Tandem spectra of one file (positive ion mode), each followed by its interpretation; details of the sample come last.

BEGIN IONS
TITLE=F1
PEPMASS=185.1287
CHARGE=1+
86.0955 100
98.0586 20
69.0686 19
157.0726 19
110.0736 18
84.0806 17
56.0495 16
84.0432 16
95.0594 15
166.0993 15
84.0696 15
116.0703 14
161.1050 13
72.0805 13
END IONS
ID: The ion is C9H17N2O2+. Class: Carboxylic acids and derivatives. Estimated probability 0.94. Observed at 6.0 min.
Fragment ions: m/z 116.0703 C5H10NO2+ (C4H7N lost) | m/z 86.0955 C5H12N+ (C4H5NO2 lost) | m/z 84.0806 C5H10N+ | m/z 72.0805 C4H10N+ | m/z 56.0495 C3H6N+

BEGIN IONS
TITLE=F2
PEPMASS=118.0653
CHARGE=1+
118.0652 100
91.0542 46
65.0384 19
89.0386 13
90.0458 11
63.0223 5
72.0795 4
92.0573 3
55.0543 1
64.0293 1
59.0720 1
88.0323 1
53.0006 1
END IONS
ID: The ion is C8H8N+. May be an in-source fragment. Estimated probability 1.00. Observed at 6.0 min.
Fragment ions: m/z 118.0652 C8H8N+ precursor | m/z 91.0542 C7H7+ (HCN lost) | m/z 90.0458 C7H6+• | m/z 89.0386 C7H5+ (CH3N lost) | m/z 65.0384 C5H5+ (C3H3N lost) | m/z 63.0223 C5H3+ (C3H5N lost)

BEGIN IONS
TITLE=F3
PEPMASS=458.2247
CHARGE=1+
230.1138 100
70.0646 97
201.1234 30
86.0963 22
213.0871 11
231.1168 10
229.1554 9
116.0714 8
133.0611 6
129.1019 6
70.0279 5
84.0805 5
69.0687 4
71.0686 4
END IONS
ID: The ion is C19H32N5O8+. Class: Polypeptides. Estimated probability 1.00. Observed at 6.1 min.
Fragment ions: m/z 230.1138 C9H16N3O4+ | m/z 229.1554 C11H21N2O3+ | m/z 213.0871 C9H13N2O4+ | m/z 201.1234 C9H17N2O3+ | m/z 133.0611 C4H9N2O3+ | m/z 129.1019 C6H13N2O+ | m/z 116.0714 C5H10NO2+ | m/z 86.0963 C5H12N+ | m/z 84.0805 C5H10N+ | m/z 70.0646 C4H8N+ | m/z 70.0279 C3H4NO+

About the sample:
Organism or sample type: Pseudomonas aeruginosa
Mass spectrometer: timsTOF Pro
Preparation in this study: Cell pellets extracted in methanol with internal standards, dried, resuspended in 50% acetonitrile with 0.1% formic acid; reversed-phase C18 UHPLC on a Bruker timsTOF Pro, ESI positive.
Extract: methanol
Method: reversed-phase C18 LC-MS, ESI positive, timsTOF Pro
Material: bacterial cell pellet
Time: grown to OD600 about 2
Strain: isolate F2030
Medium: LB medium
Title: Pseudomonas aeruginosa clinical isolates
